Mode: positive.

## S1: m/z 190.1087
"190.1093","604" "C9H12N5+ precursor";
"173.0826","227" "C9H9N4+ loss of NH3";
"167.0069","59";
"163.0981","141" "C8H11N4+ loss of HCN";
"150.0902","148" "C7H10N4+•";
"149.0824","1000" "C7H9N4+ loss of C2H3N";
"148.0869","150" "C8H10N3+ loss of CH2N2";
"147.9313","36";
"147.0670","32";
"132.0556","41" "C7H6N3+ loss of C2H6N2";
"124.0874","143" "C6H10N3+ loss of C3H2N2";
"122.0716","135" "C6H8N3+ loss of C3H4N2";
"111.0797","33";
"110.0719","64" "C5H8N3+ loss of C4H4N2";
"108.0641","39";
"108.0565","187" "C5H6N3+ loss of C4H6N2";
"107.0609","75" "C6H7N2+ loss of C3H5N3";
"106.9052","115";
"95.0611","34";
"85.0404","31";
"81.0455","52" "C4H5N2+";
"80.0502","167" "C5H6N+"
What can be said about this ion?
Ion formula C9H12N5+; adduct and structure open. RT 13.6 min.

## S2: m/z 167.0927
"167.0927","136" "C7H11N4O+ precursor";
"150.1028","149";
"126.1028","47";
"125.0825","1000" "C5H9N4+ loss of C2H2O";
"124.0873","49" "C6H10N3+ loss of HNCO";
"111.0922","31";
"109.0765","109" "C6H9N2+ loss of CH2N2O"
What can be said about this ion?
Likely formula C7H10N4O ([M+H]+, ion C7H11N4O+). RT 13.6 min.
Ranked candidates for C7H10N4O [M+H]+: CC(=O)Nc1nc(C)nc(C)n1 (in silico), p=0.09; CC(=O)Nc1nnc(C)c(C)n1 (in silico), p=0.05; N-(4-amino-2-methylpyrimidin-5-yl)acetamide, CC(=O)Nc1cnc(C)nc1N, p=0.04; none of these, p=0.82

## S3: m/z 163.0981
"163.0980","1000" "C8H11N4+ precursor";
"146.0715","34" "C8H8N3+ loss of NH3";
"140.0820","57";
"136.0872","396" "C7H10N3+ loss of HCN";
"123.0795","181" "C6H9N3+•";
"122.0717","800" "C6H8N3+ loss of C2H3N";
"121.0764","42" "C7H9N2+ loss of CH2N2";
"97.0767","125" "C5H9N2+ loss of C3H2N2";
"95.0610","103" "C5H7N2+ loss of C3H4N2";
"82.0533","187";
"81.0454","243" "C4H5N2+ loss of C4H6N2"
Which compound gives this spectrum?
Ion formula C8H11N4+; adduct and structure open. RT 13.4 min.

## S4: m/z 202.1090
"202.1091","601" "C10H12N5+ precursor";
"179.0932","135";
"175.0982","94" "C9H11N4+ loss of HCN";
"162.0901","112" "C8H10N4+•";
"161.0824","1000" "C8H9N4+ loss of C2H3N";
"160.0873","40" "C9H10N3+ loss of CH2N2";
"134.0714","137" "C7H8N3+ loss of C3H4N2";
"122.0716","30";
"121.0642","95";
"120.0561","253" "C6H6N3+ loss of C4H6N2";
"107.0607","35";
"95.0611","44" "C5H7N2+";
"93.0453","91" "C5H5N2+";
"79.0297","86" "C4H3N2+"
Identity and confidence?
Ion formula C10H12N5+; adduct and structure open. RT 13.5 min.

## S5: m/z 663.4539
"663.4491","77" "C42H64O4P+ precursor";
"607.3918","320" "C38H56O4P+ loss of C4H8";
"551.3293","534" "C34H48O4P+";
"495.2665","1000" "C30H40O4P+";
"439.2035","647" "C26H32O4P+";
"383.1409","392" "C22H24O4P+";
"327.0779","220"
Identity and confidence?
Putatively Tris(2,4-di-tert-butylphenyl)phosphate (C42H63O4P, [M+H]+): CC(C)(C)c1ccc(OP(=O)(Oc2ccc(C(C)(C)C)cc2C(C)(C)C)Oc2ccc(C(C)(C)C)cc2C(C)(C)C)c(C(C)(C)C)c1. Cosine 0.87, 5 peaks. RT 13.2 min.

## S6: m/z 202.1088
"202.1091","550" "C10H12N5+ precursor";
"179.0930","134";
"175.0980","90" "C9H11N4+ loss of HCN";
"162.0902","74";
"161.0824","1000" "C8H9N4+ loss of C2H3N";
"136.0871","31";
"134.0718","90" "C7H8N3+ loss of C3H4N2";
"121.0640","69";
"120.0560","229" "C6H6N3+ loss of C4H6N2";
"119.0608","32";
"93.0454","85" "C5H5N2+";
"79.0299","53" "C4H3N2+"
What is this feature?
Ion formula C10H12N5+; adduct and structure open. RT 13.4 min.

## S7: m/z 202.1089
"202.1090","553" "C10H12N5+ precursor";
"185.0824","32";
"179.0928","136";
"175.0980","94" "C9H11N4+ loss of HCN";
"162.0902","86";
"161.0824","1000" "C8H9N4+ loss of C2H3N";
"160.0871","31";
"136.0869","36";
"134.0717","89" "C7H8N3+ loss of C3H4N2";
"121.0641","77";
"120.0561","253" "C6H6N3+ loss of C4H6N2";
"119.0608","31";
"93.0454","81" "C5H5N2+";
"79.0299","70" "C4H3N2+"
Best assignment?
Ion formula C10H12N5+; adduct and structure open. RT 13.6 min.

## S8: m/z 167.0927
"167.0926","165" "C7H11N4O+ precursor";
"150.1028","105";
"126.1029","34";
"125.0826","1000" "C5H9N4+ loss of C2H2O";
"124.0873","49" "C6H10N3+ loss of HNCO";
"109.0766","78" "C6H9N2+ loss of CH2N2O"
Identity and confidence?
Likely formula C7H10N4O ([M+H]+, ion C7H11N4O+). RT 13.4 min.
Ranked candidates for C7H10N4O [M+H]+: CC(=O)Nc1nc(C)nc(C)n1 (in silico), p=0.06; CC(=O)Nc1nnc(C)c(C)n1 (in silico), p=0.05; N-[6-(methylamino)pyrimidin-4-yl]acetamide, CNc1cc(NC(C)=O)ncn1, p=0.04; none of these, p=0.85

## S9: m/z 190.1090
"190.1093","587" "C9H12N5+ precursor";
"173.0825","205" "C9H9N4+ loss of NH3";
"167.0072","75";
"163.0978","105" "C8H11N4+ loss of HCN";
"150.0900","141" "C7H10N4+•";
"149.0823","1000" "C7H9N4+ loss of C2H3N";
"148.0869","144" "C8H10N3+ loss of CH2N2";
"147.9312","58";
"147.0666","37";
"136.0871","34";
"132.0560","41" "C7H6N3+ loss of C2H6N2";
"124.0873","161" "C6H10N3+ loss of C3H2N2";
"122.0717","118" "C6H8N3+ loss of C3H4N2";
"111.0796","32";
"110.0717","93" "C5H8N3+ loss of C4H4N2";
"108.0563","190" "C5H6N3+ loss of C4H6N2";
"107.0608","90" "C6H7N2+ loss of C3H5N3";
"106.9051","154";
"95.0611","44" "C5H7N2+ loss of C4H5N3";
"83.0611","35";
"81.0455","54" "C4H5N2+";
"80.0502","173" "C5H6N+"
Best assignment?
Ion formula C9H12N5+; adduct and structure open. RT 13.3 min.

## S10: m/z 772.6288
"610.5789","208" "C38H76NO4+";
"592.5673","1000" "C38H74NO3+";
"574.5544","71";
"328.3207","61" "C20H42NO2+";
"282.2798","207" "C18H36NO+";
"264.2686","142" "C18H34N+";
"247.2427","32";
"226.9518","88";
"158.9642","43";
"135.1169","58" "C10H15+";
"121.1015","106" "C9H13+";
"109.1019","34";
"107.0860","60" "C8H11+";
"95.0861","75" "C7H11+";
"93.0705","57" "C7H9+";
"90.9774","36";
"83.0861","38";
"81.0707","69" "C6H9+";
"79.0548","44" "C6H7+"
Annotation?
Ion formula C44H86NO9+; adduct and structure open. Likely class: Sphingolipids. RT 13.2 min.

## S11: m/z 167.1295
"167.1295","145" "C8H15N4+ precursor";
"150.1028","128" "C8H12N3+ loss of NH3";
"126.1029","47" "C6H12N3+ loss of C2H3N";
"125.0826","1000" "C5H9N4+ loss of C3H6";
"124.0873","50" "C6H10N3+ loss of C2H5N";
"109.0766","101" "C6H9N2+ loss of C2H6N2"
What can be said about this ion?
Likely formula C8H14N4 ([M+H]+, ion C8H15N4+). RT 13.2 min.

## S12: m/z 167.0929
"167.0927","163" "C7H11N4O+ precursor";
"150.1028","118";
"126.1029","45";
"125.0826","1000" "C5H9N4+ loss of C2H2O";
"124.0873","44" "C6H10N3+ loss of HNCO";
"109.0765","77" "C6H9N2+ loss of CH2N2O"
Identity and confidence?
Likely formula C7H10N4O ([M+H]+, ion C7H11N4O+). Likely class: Organonitrogen compounds. RT 13.2 min.
Ranked candidates for C7H10N4O [M+H]+: CC(=O)Nc1nc(C)nc(C)n1 (in silico), p=0.06; CC(=O)Nc1nnc(C)c(C)n1 (in silico), p=0.05; N-[6-(methylamino)pyrimidin-4-yl]acetamide, CNc1cc(NC(C)=O)ncn1, p=0.04; none of these, p=0.85

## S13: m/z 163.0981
"163.0980","1000" "C8H11N4+ precursor";
"146.0713","33" "C8H8N3+ loss of NH3";
"140.0820","53";
"136.0872","384" "C7H10N3+ loss of HCN";
"123.0795","170" "C6H9N3+•";
"122.0717","751" "C6H8N3+ loss of C2H3N";
"121.0763","40" "C7H9N2+ loss of CH2N2";
"97.0766","112" "C5H9N2+ loss of C3H2N2";
"95.0610","101" "C5H7N2+ loss of C3H4N2";
"82.0533","163";
"81.0455","228" "C4H5N2+ loss of C4H6N2"
What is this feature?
Ion formula C8H11N4+; adduct and structure open. RT 13.5 min.

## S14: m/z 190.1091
"190.1093","535" "C9H12N5+ precursor";
"173.0822","173" "C9H9N4+ loss of NH3";
"167.0065","51";
"163.0980","114" "C8H11N4+ loss of HCN";
"150.0900","94";
"149.0822","1000" "C7H9N4+ loss of C2H3N";
"148.9344","32";
"148.0868","142" "C8H10N3+ loss of CH2N2";
"147.9314","54";
"147.0669","31";
"136.0871","35";
"132.0560","50" "C7H6N3+ loss of C2H6N2";
"124.0873","116" "C6H10N3+ loss of C3H2N2";
"122.0717","106" "C6H8N3+ loss of C3H4N2";
"110.0719","62" "C5H8N3+ loss of C4H4N2";
"108.0562","187" "C5H6N3+ loss of C4H6N2";
"107.0609","79" "C6H7N2+ loss of C3H5N3";
"106.9051","188";
"81.0456","51" "C4H5N2+";
"80.0502","152" "C5H6N+"
Identity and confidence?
Ion formula C9H12N5+; adduct and structure open. RT 13.5 min.

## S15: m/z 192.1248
"192.1257","1000" "C9H14N5+ precursor";
"175.0981","413" "C9H11N4+ loss of NH3";
"165.1143","81" "C8H13N4+ loss of HCN";
"152.1060","163" "C7H12N4+•";
"151.0979","538" "C7H11N4+ loss of C2H3N";
"150.9352","83";
"150.1029","263" "C8H12N3+ loss of CH2N2";
"149.9308","143";
"149.0824","222" "C7H9N4+ loss of C2H5N";
"138.1031","79" "C7H12N3+ loss of C2H2N2";
"136.0878","107" "C7H10N3+ loss of C2H4N2";
"134.0715","175" "C7H8N3+ loss of C2H6N2";
"133.0767","80" "C8H9N2+ loss of CH5N3";
"125.0829","88" "C5H9N4+ loss of C4H5N";
"124.0873","137" "C6H10N3+ loss of C3H4N2";
"112.0874","157" "C5H10N3+ loss of C4H4N2";
"111.0795","219";
"110.0719","295" "C5H8N3+ loss of C4H6N2";
"109.0766","241" "C6H9N2+ loss of C3H5N3";
"108.9047","434";
"95.0612","89" "C5H7N2+ loss of C4H7N3";
"83.0613","81" "C4H7N2+"
Best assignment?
Ion formula C9H14N5+; adduct and structure open. RT 13.5 min.

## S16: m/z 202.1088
"202.1092","637" "C10H12N5+ precursor";
"185.0827","30";
"179.0930","146";
"175.0983","103" "C9H11N4+ loss of HCN";
"162.0904","92";
"161.0824","1000" "C8H9N4+ loss of C2H3N";
"160.0870","39";
"136.0874","46" "C7H10N3+ loss of C3H2N2";
"134.0717","97" "C7H8N3+ loss of C3H4N2";
"121.0642","83";
"120.0561","235" "C6H6N3+ loss of C4H6N2";
"93.0453","94" "C5H5N2+";
"79.0299","85" "C4H3N2+"
What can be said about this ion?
Ion formula C10H12N5+; adduct and structure open. RT 13.2 min.

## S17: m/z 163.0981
"163.0980","1000" "C8H11N4+ precursor";
"146.0715","42" "C8H8N3+ loss of NH3";
"140.0823","51";
"136.0872","372" "C7H10N3+ loss of HCN";
"123.0795","207" "C6H9N3+•";
"122.0717","781" "C6H8N3+ loss of C2H3N";
"121.0765","47" "C7H9N2+ loss of CH2N2";
"97.0766","112" "C5H9N2+ loss of C3H2N2";
"95.0610","109" "C5H7N2+ loss of C3H4N2";
"82.0533","185";
"81.0455","243" "C4H5N2+ loss of C4H6N2"
What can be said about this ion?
Ion formula C8H11N4+; adduct and structure open. RT 13.3 min.

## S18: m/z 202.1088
"202.1091","529" "C10H12N5+ precursor";
"179.0931","159";
"175.0981","83" "C9H11N4+ loss of HCN";
"162.0903","72";
"161.0824","1000" "C8H9N4+ loss of C2H3N";
"138.0661","32";
"134.0715","97" "C7H8N3+ loss of C3H4N2";
"121.0639","89";
"120.0561","228" "C6H6N3+ loss of C4H6N2";
"93.0453","85" "C5H5N2+";
"79.0297","61" "C4H3N2+"
Identity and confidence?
Ion formula C10H12N5+; adduct and structure open. RT 13.3 min.

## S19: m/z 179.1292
"179.1300","708" "C9H15N4+ precursor";
"162.1025","212" "C9H12N3+ loss of NH3";
"155.9753","65";
"152.1187","48" "C8H14N3+ loss of HCN";
"139.1108","56";
"138.1027","309" "C7H12N3+ loss of C2H3N";
"138.0669","136";
"137.1062","85";
"137.0824","1000" "C6H9N4+ loss of C3H6";
"136.0872","184" "C7H10N3+ loss of C2H5N";
"124.0876","73" "C6H10N3+ loss of C3H5N";
"122.0716","68" "C6H8N3+ loss of C3H7N";
"121.0766","134" "C7H9N2+ loss of C2H6N2";
"120.0559","111" "C6H6N3+ loss of C3H9N";
"111.0923","92" "C6H11N2+ loss of C3H4N2";
"111.0559","60";
"110.0717","94" "C5H8N3+ loss of C4H7N";
"109.0765","53" "C6H9N2+ loss of C3H6N2";
"97.0767","148" "C5H9N2+ loss of C4H6N2";
"95.0610","271" "C5H7N2+ loss of C4H8N2";
"83.0613","60" "C4H7N2+ loss of C5H8N2";
"81.0454","87" "C4H5N2+ loss of C5H10N2"
Which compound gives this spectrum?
Ion formula C9H15N4+; adduct and structure open. RT 13.5 min.

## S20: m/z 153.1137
"153.1134","713" "C7H13N4+ precursor";
"136.0872","385" "C7H10N3+ loss of NH3";
"126.1030","32";
"112.0874","1000" "C5H10N3+ loss of C2H3N";
"111.0920","214" "C6H11N2+ loss of CH2N2";
"111.0799","198";
"111.0680","36";
"110.0718","223" "C5H8N3+ loss of C2H5N";
"109.0765","82" "C6H9N2+ loss of CH4N2";
"98.0078","35";
"95.0610","259" "C5H7N2+ loss of C2H6N2";
"89.0026","111";
"85.0767","135" "C4H9N2+ loss of C3H4N2";
"83.0611","35"
Identity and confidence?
Ion formula C7H13N4+; adduct and structure open. RT 13.3 min.

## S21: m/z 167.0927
"167.0925","141" "C7H11N4O+ precursor";
"150.1028","124";
"126.1030","45";
"125.0826","1000" "C5H9N4+ loss of C2H2O";
"124.0874","56" "C6H10N3+ loss of HNCO";
"109.0765","92" "C6H9N2+ loss of CH2N2O"
What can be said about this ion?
Likely formula C7H10N4O ([M+H]+, ion C7H11N4O+). Likely class: Organonitrogen compounds. RT 13.5 min.
Ranked candidates for C7H10N4O [M+H]+: CC(=O)Nc1nc(C)nc(C)n1 (in silico), p=0.06; CC(=O)Nc1nnc(C)c(C)n1 (in silico), p=0.05; N-[6-(methylamino)pyrimidin-4-yl]acetamide, CNc1cc(NC(C)=O)ncn1, p=0.04; none of these, p=0.85

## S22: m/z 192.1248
"192.1255","1000" "C9H14N5+ precursor";
"175.0983","353" "C9H11N4+ loss of NH3";
"165.1138","92" "C8H13N4+ loss of HCN";
"152.1060","139" "C7H12N4+•";
"151.0980","569" "C7H11N4+ loss of C2H3N";
"150.9349","68";
"150.1028","245" "C8H12N3+ loss of CH2N2";
"149.9308","94";
"149.0824","156" "C7H9N4+ loss of C2H5N";
"148.0875","64" "C8H10N3+ loss of CH4N2";
"136.0870","89" "C7H10N3+ loss of C2H4N2";
"134.0717","171" "C7H8N3+ loss of C2H6N2";
"125.0826","87" "C5H9N4+ loss of C4H5N";
"124.0872","149" "C6H10N3+ loss of C3H4N2";
"122.0720","60" "C6H8N3+ loss of C3H6N2";
"112.0874","220" "C5H10N3+ loss of C4H4N2";
"111.0797","264";
"110.0719","315" "C5H8N3+ loss of C4H6N2";
"109.0766","211" "C6H9N2+ loss of C3H5N3";
"108.9047","253";
"108.0564","68" "C5H6N3+ loss of C4H8N2";
"83.0613","72" "C4H7N2+"
Which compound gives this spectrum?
Ion formula C9H14N5+; adduct and structure open. RT 13.3 min.

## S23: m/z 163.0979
"163.0980","1000" "C8H11N4+ precursor";
"146.0714","37" "C8H8N3+ loss of NH3";
"140.0821","46";
"136.0872","365" "C7H10N3+ loss of HCN";
"123.0795","194" "C6H9N3+•";
"122.0717","795" "C6H8N3+ loss of C2H3N";
"121.0764","45" "C7H9N2+ loss of CH2N2";
"97.0766","117" "C5H9N2+ loss of C3H2N2";
"95.0610","108" "C5H7N2+ loss of C3H4N2";
"82.0533","168";
"81.0454","223" "C4H5N2+ loss of C4H6N2"
Annotation?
Ion formula C8H11N4+; adduct and structure open. RT 13.5 min.

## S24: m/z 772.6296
"610.5781","186" "C38H76NO4+";
"592.5673","1000" "C38H74NO3+";
"574.5560","37";
"328.3226","94" "C20H42NO2+";
"282.2797","228" "C18H36NO+";
"264.2689","142" "C18H34N+";
"228.9565","39";
"226.9520","143";
"158.9648","60";
"135.1173","79" "C10H15+";
"121.1017","85" "C9H13+";
"109.1014","33";
"107.0861","57" "C8H11+";
"97.1021","39";
"95.0862","81" "C7H11+";
"93.0706","56" "C7H9+";
"90.9775","50";
"83.0863","35";
"81.0707","58" "C6H9+";
"79.0550","36"
What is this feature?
Ion formula C44H86NO9+; adduct and structure open. Likely class: Sphingolipids. RT 13.4 min.

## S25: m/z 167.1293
"167.1294","186" "C8H15N4+ precursor";
"150.1028","186" "C8H12N3+ loss of NH3";
"126.1028","52" "C6H12N3+ loss of C2H3N";
"125.0826","1000" "C5H9N4+ loss of C3H6";
"124.0872","54" "C6H10N3+ loss of C2H5N";
"109.0765","106" "C6H9N2+ loss of C2H6N2"
What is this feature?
Likely formula C8H14N4 ([M+H]+, ion C8H15N4+). RT 13.6 min.

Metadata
Species: Mus musculus
Mass spectrometer: Q Exactive
Preparation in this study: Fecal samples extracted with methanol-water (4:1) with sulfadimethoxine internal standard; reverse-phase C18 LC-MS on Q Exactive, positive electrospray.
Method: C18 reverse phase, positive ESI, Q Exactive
Material: feces
Extract: methanol-water (4:1)
Health: healthy
Title: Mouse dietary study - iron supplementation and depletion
Tags: Dietary study, iron, metals
